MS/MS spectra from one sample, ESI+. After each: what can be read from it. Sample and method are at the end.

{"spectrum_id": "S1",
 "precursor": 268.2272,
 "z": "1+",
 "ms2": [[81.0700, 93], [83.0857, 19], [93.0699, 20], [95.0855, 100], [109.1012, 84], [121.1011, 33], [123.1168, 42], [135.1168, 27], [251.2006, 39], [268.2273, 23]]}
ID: Composition C16H30NO2+; not identified further. (p = 0.97). Retention 9.7 min.
Peak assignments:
- m/z 268.2273 C16H30NO2+ (precursor)
- m/z 251.2006 C16H27O2+ loss of NH3
- m/z 135.1168 C10H15+
- m/z 123.1168 C9H15+
- m/z 121.1011 C9H13+
- m/z 109.1012 C8H13+
- m/z 95.0855 C7H11+
- m/z 93.0699 C7H9+
- m/z 83.0857 C6H11+
- m/z 81.0700 C6H9+

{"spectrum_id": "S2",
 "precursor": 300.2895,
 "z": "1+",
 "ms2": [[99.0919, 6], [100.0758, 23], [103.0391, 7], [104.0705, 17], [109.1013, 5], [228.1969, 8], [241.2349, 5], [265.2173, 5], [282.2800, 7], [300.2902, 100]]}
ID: Composition C18H38NO2+; not identified further. (p = 0.99). Retention 9.9 min.
Peak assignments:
- m/z 300.2902 C18H38NO2+ (precursor)
- m/z 282.2800 C18H36NO+ loss of H2O
- m/z 228.1969 C13H26NO2+ loss of C5H12
- m/z 109.1013 C8H13+
- m/z 104.0705 C4H10NO2+
- m/z 100.0758 C5H10NO+

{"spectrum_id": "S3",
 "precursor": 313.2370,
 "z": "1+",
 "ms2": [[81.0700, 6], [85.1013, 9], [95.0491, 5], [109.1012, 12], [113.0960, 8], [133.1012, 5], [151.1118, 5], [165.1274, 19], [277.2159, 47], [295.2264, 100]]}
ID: Level 3: related to FA 18:2;O, with +O (+15.9949 Da). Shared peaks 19, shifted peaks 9. Likely C18H32O4, observed as [M+H]+. The scaffold is a hypothesis. Retention 10.1 min.
Peak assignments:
- m/z 295.2264 C18H31O3+ loss of H2O
- m/z 277.2159 C18H29O2+ loss of 2 H2O
- m/z 165.1274 C11H17O+
- m/z 151.1118 C10H15O+
- m/z 133.1012 C10H13+
- m/z 113.0960 C7H13O+
- m/z 109.1012 C8H13+
- m/z 95.0491 C6H7O+
- m/z 81.0700 C6H9+

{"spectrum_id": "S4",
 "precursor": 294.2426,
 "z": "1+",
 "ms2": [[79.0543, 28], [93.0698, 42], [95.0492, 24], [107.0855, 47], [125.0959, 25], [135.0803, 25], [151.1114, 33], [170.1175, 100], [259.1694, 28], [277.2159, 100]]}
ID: Composition C18H32NO2+; not identified further. (p = 0.98). Retention 10.1 min.
Peak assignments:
- m/z 277.2159 C18H29O2+ loss of NH3
- m/z 170.1175 C9H16NO2+
- m/z 151.1114 C10H15O+
- m/z 135.0803 C9H11O+
- m/z 125.0959 C8H13O+
- m/z 107.0855 C8H11+
- m/z 95.0492 C6H7O+
- m/z 93.0698 C7H9+
- m/z 79.0543 C6H7+

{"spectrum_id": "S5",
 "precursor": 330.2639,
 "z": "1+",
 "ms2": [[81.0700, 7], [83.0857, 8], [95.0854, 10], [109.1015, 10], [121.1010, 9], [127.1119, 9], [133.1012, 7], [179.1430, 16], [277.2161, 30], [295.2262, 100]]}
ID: Composition C18H36NO4+; not identified further. (p = 1.00). Retention 10.1 min.
Peak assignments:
- m/z 295.2262 C18H31O3+ loss of H2O + NH3
- m/z 277.2161 C18H29O2+ loss of 2 H2O + NH3
- m/z 179.1430 C12H19O+
- m/z 133.1012 C10H13+
- m/z 127.1119 C8H15O+
- m/z 121.1010 C9H13+
- m/z 109.1015 C8H13+
- m/z 95.0854 C7H11+
- m/z 83.0857 C6H11+
- m/z 81.0700 C6H9+

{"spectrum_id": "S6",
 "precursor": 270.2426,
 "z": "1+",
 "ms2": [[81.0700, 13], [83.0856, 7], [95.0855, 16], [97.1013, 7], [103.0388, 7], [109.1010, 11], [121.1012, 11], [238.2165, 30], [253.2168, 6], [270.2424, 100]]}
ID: Likely formula C16H31NO2 ([M+H]+, ion C16H32NO2+). (p = 0.87). Retention 10.1 min.
Candidates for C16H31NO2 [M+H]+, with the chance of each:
- COC(=O)CCCCCCCC=CCCCCCN (in silico) (0.11)
- not listed (0.89)
Peak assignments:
- m/z 270.2424 C16H32NO2+ (precursor)
- m/z 253.2168 C16H29O2+ loss of NH3
- m/z 238.2165 C15H28NO+ loss of CH4O
- m/z 121.1012 C9H13+
- m/z 109.1010 C8H13+
- m/z 97.1013 C7H13+
- m/z 95.0855 C7H11+
- m/z 83.0856 C6H11+
- m/z 81.0700 C6H9+

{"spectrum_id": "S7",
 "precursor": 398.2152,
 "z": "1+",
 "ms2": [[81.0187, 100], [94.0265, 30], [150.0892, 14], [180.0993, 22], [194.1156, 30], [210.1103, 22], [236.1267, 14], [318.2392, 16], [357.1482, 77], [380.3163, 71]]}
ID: No confident match or formula. Retention 10.2 min.

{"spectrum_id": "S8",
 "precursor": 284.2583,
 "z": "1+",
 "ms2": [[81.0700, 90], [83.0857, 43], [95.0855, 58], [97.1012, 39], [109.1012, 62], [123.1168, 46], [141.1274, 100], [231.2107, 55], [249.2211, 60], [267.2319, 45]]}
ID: Composition C17H34NO2+; not identified further. (p = 1.00). Retention 10.3 min.
Peak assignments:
- m/z 267.2319 C17H31O2+ loss of NH3
- m/z 249.2211 C17H29O+ loss of H2O + NH3
- m/z 231.2107 C17H27+ loss of 2 H2O + NH3
- m/z 141.1274 C9H17O+
- m/z 123.1168 C9H15+
- m/z 109.1012 C8H13+
- m/z 97.1012 C7H13+
- m/z 95.0855 C7H11+
- m/z 83.0857 C6H11+
- m/z 81.0700 C6H9+

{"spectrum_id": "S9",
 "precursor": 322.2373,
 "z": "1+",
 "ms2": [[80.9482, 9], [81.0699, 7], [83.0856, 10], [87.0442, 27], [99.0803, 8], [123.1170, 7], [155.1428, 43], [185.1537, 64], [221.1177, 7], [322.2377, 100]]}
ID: Tentative composition C19H32NO3+. (p = 0.62). Retention 10.4 min.
Peak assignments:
- m/z 322.2377 C19H32NO3+ (precursor)
- m/z 221.1177 C13H17O3+
- m/z 185.1537 C11H21O2+
- m/z 155.1428 C10H19O+
- m/z 123.1170 C9H15+
- m/z 99.0803 C6H11O+
- m/z 87.0442 C4H7O2+
- m/z 83.0856 C6H11+
- m/z 81.0699 C6H9+

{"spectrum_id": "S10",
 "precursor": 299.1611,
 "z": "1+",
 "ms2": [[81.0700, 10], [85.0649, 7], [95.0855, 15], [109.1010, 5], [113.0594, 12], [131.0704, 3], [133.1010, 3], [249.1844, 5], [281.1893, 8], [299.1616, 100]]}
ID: Composition C17H24NaO3+; not identified further. Another ion of the same compound would help confirm this. (p = 0.96). Retention 10.4 min.
Peak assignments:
- m/z 299.1616 C17H24NaO3+ (precursor)
- m/z 133.1010 C10H13+
- m/z 131.0704 C6H11O3+
- m/z 113.0594 C6H9O2+
- m/z 109.1010 C8H13+
- m/z 95.0855 C7H11+
- m/z 85.0649 C5H9O+
- m/z 81.0700 C6H9+

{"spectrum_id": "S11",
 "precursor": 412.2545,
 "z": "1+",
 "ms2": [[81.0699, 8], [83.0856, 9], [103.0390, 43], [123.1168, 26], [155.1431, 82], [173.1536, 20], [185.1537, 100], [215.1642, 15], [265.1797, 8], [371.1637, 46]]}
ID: Likely formula C18H34O9 ([M+NH4]+, ion C18H38NO9+). (p = 0.94). Retention 10.4 min.
Peak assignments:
- m/z 265.1797 C16H25O3+
- m/z 215.1642 C12H23O3+
- m/z 185.1537 C11H21O2+
- m/z 173.1536 C10H21O2+
- m/z 155.1431 C10H19O+
- m/z 123.1168 C9H15+
- m/z 103.0390 C4H7O3+
- m/z 83.0856 C6H11+
- m/z 81.0699 C6H9+

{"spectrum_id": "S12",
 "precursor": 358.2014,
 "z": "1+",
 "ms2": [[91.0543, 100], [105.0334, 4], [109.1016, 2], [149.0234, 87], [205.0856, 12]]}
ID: Composition C21H28NO4+; not identified further. Class: Benzene and substituted derivatives. (p = 1.00). Retention 10.5 min.
Peak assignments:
- m/z 205.0856 C12H13O3+
- m/z 149.0234 C8H5O3+
- m/z 105.0334 C7H5O+
- m/z 91.0543 C7H7+

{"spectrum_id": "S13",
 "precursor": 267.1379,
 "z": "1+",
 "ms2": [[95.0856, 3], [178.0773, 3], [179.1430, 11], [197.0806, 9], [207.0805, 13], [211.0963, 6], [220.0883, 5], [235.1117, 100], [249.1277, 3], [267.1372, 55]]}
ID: Composition C18H19O2+; not identified further. (p = 0.99). Retention 10.6 min.
Peak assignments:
- m/z 267.1372 C18H19O2+ (precursor)
- m/z 235.1117 C17H15O+ loss of CH4O
- m/z 207.0805 C15H11O+ loss of C3H8O

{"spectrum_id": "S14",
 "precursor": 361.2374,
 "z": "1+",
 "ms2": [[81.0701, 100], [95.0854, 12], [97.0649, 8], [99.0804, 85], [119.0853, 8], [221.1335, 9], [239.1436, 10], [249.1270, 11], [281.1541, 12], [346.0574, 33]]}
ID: Composition C22H33O4+; not identified further. (p = 1.00). Retention 11.0 min.
Peak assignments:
- m/z 281.1541 C19H21O2+ loss of C3H12O2
- m/z 119.0853 C9H11+
- m/z 99.0804 C6H11O+
- m/z 97.0649 C6H9O+
- m/z 95.0854 C7H11+
- m/z 81.0701 C6H9+

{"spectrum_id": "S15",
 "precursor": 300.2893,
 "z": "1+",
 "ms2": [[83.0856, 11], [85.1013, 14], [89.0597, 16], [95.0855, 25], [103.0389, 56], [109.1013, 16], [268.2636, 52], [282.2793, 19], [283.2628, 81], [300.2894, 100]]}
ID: Composition C18H38NO2+; not identified further. Class: Organonitrogen compounds. Possibly formed in the source. (p = 1.00). Retention 11.0 min.
Peak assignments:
- m/z 300.2894 C18H38NO2+ (precursor)
- m/z 283.2628 C18H35O2+ loss of NH3
- m/z 282.2793 C18H36NO+ loss of H2O
- m/z 268.2636 C17H34NO+ loss of CH4O
- m/z 109.1013 C8H13+
- m/z 95.0855 C7H11+
- m/z 85.1013 C6H13+
- m/z 83.0856 C6H11+

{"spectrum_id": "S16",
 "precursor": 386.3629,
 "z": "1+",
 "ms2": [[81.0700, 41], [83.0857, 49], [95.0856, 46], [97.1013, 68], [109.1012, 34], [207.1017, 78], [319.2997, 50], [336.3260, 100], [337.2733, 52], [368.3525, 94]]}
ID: Likely formula C23H47NO3 ([M+H]+, ion C23H48NO3+). Class: Fatty Acyls. (p = 0.84). Retention 11.0 min.
Peak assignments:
- m/z 368.3525 C23H46NO2+ loss of H2O
- m/z 336.3260 C22H42NO+ loss of CH6O2
- m/z 319.2997 C22H39O+ loss of CH9NO2
- m/z 109.1012 C8H13+
- m/z 97.1013 C7H13+
- m/z 95.0856 C7H11+
- m/z 83.0857 C6H11+
- m/z 81.0700 C6H9+

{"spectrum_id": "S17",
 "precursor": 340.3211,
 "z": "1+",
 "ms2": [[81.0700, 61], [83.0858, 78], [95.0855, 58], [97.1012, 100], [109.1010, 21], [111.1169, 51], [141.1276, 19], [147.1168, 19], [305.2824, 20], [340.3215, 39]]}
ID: Composition C21H42NO2+; not identified further. (p = 0.99). Retention 11.0 min.
Peak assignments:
- m/z 340.3215 C21H42NO2+ (precursor)
- m/z 147.1168 C11H15+
- m/z 141.1276 C9H17O+
- m/z 111.1169 C8H15+
- m/z 109.1010 C8H13+
- m/z 97.1012 C7H13+
- m/z 95.0855 C7H11+
- m/z 83.0858 C6H11+
- m/z 81.0700 C6H9+

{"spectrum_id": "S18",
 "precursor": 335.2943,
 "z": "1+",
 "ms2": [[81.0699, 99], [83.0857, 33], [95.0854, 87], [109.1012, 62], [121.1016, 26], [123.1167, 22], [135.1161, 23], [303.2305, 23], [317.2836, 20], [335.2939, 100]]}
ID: Composition C22H39O2+; not identified further. (p = 1.00). Retention 11.0 min.
Peak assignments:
- m/z 335.2939 C22H39O2+ (precursor)
- m/z 317.2836 C22H37O+ loss of H2O
- m/z 135.1161 C10H15+
- m/z 123.1167 C9H15+
- m/z 121.1016 C9H13+
- m/z 109.1012 C8H13+
- m/z 95.0854 C7H11+
- m/z 83.0857 C6H11+
- m/z 81.0699 C6H9+

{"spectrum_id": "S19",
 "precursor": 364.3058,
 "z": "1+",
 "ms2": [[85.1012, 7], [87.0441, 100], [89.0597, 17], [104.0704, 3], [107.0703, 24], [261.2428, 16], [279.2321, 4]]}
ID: Composition C19H42NO5+; not identified further. (p = 0.98). Retention 11.1 min.
Peak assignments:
- m/z 279.2321 C18H31O2+ loss of CH11NO3
- m/z 261.2428 C15H33O3+
- m/z 107.0703 C4H11O3+
- m/z 87.0441 C4H7O2+
- m/z 85.1012 C6H13+

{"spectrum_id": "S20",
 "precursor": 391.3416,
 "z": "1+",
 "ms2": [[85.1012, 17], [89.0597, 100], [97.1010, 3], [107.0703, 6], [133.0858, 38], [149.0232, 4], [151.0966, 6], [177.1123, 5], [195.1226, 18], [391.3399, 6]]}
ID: Composition C22H47O5+; not identified further. Class: Organooxygen compounds. (p = 1.00). Retention 11.3 min.
Peak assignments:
- m/z 391.3399 C22H47O5+ (precursor)
- m/z 195.1226 C8H19O5+
- m/z 151.0966 C6H15O4+
- m/z 107.0703 C4H11O3+
- m/z 85.1012 C6H13+

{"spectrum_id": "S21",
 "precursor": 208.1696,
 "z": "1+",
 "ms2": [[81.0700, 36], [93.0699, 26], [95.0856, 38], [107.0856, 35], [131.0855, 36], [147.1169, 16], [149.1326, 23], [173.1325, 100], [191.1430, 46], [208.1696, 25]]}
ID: Composition C13H22NO+; not identified further. (p = 0.99). Retention 11.4 min.
Peak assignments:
- m/z 208.1696 C13H22NO+ (precursor)
- m/z 191.1430 C13H19O+ loss of NH3
- m/z 173.1325 C13H17+ loss of H2O + NH3
- m/z 149.1326 C11H17+ loss of C2H5NO
- m/z 147.1169 C11H15+ loss of C2H7NO
- m/z 131.0855 C10H11+ loss of C3H11NO
- m/z 107.0856 C8H11+
- m/z 95.0856 C7H11+
- m/z 93.0699 C7H9+
- m/z 81.0700 C6H9+

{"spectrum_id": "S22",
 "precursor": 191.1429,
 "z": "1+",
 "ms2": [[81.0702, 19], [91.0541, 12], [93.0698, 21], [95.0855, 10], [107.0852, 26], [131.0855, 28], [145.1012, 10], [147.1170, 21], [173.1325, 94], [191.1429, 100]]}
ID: Composition C13H19O+; not identified further. (p = 1.00). Retention 11.4 min.
Peak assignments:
- m/z 191.1429 C13H19O+ (precursor)
- m/z 173.1325 C13H17+ loss of H2O
- m/z 147.1170 C11H15+ loss of C2H4O
- m/z 145.1012 C11H13+ loss of C2H6O
- m/z 131.0855 C10H11+ loss of C3H8O
- m/z 107.0852 C8H11+ loss of C5H8O
- m/z 95.0855 C7H11+ loss of C6H8O
- m/z 93.0698 C7H9+ loss of C6H10O
- m/z 91.0541 C7H7+
- m/z 81.0702 C6H9+

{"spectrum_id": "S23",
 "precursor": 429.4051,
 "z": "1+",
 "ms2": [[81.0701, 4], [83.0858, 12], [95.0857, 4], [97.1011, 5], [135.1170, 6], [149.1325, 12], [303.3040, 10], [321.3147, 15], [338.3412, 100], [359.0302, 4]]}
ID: Composition C25H53N2O3+; not identified further. (p = 0.97). Retention 11.5 min.
Peak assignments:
- m/z 338.3412 C22H44NO+ loss of C3H9NO2
- m/z 321.3147 C22H41O+
- m/z 303.3040 C22H39+
- m/z 149.1325 C11H17+
- m/z 135.1170 C10H15+
- m/z 97.1011 C7H13+
- m/z 83.0858 C6H11+

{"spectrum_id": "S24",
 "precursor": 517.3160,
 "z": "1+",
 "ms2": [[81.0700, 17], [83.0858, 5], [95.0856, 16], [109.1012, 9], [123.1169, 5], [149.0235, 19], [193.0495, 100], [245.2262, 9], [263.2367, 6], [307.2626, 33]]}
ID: Likely formula C30H44O7 ([M+H]+, ion C30H45O7+). (p = 0.82). Retention 11.6 min.
Peak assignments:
- m/z 307.2626 C20H35O2+
- m/z 263.2367 C18H31O+
- m/z 245.2262 C18H29+
- m/z 193.0495 C10H9O4+
- m/z 149.0235 C8H5O3+
- m/z 123.1169 C9H15+
- m/z 109.1012 C8H13+
- m/z 95.0856 C7H11+
- m/z 83.0858 C6H11+
- m/z 81.0700 C6H9+

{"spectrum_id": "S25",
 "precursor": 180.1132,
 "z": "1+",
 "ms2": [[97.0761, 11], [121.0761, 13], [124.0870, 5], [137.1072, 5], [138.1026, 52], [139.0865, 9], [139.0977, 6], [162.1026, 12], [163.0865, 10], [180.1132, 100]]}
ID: Likely formula C9H13N3O ([M+H]+, ion C9H14N3O+). (p = 0.81). Retention 13.1 min.
Peak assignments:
- m/z 180.1132 C9H14N3O+ (precursor)
- m/z 163.0865 C9H11N2O+ loss of NH3
- m/z 162.1026 C9H12N3+ loss of H2O
- m/z 139.0865 C7H11N2O+ loss of C2H3N
- m/z 138.1026 C7H12N3+ loss of C2H2O
- m/z 137.1072 C8H13N2+ loss of HNCO
- m/z 124.0870 C6H10N3+ loss of C3H4O
- m/z 121.0761 C7H9N2+ loss of C2H5NO
- m/z 97.0761 C5H9N2+ loss of C4H5NO

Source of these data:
Source given for the study: environmental samples
MS platform: Q Exactive
Sample: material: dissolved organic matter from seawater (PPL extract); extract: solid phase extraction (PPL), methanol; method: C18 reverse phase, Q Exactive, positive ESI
Title: Lab ETNP 2017 and 2018
Accession: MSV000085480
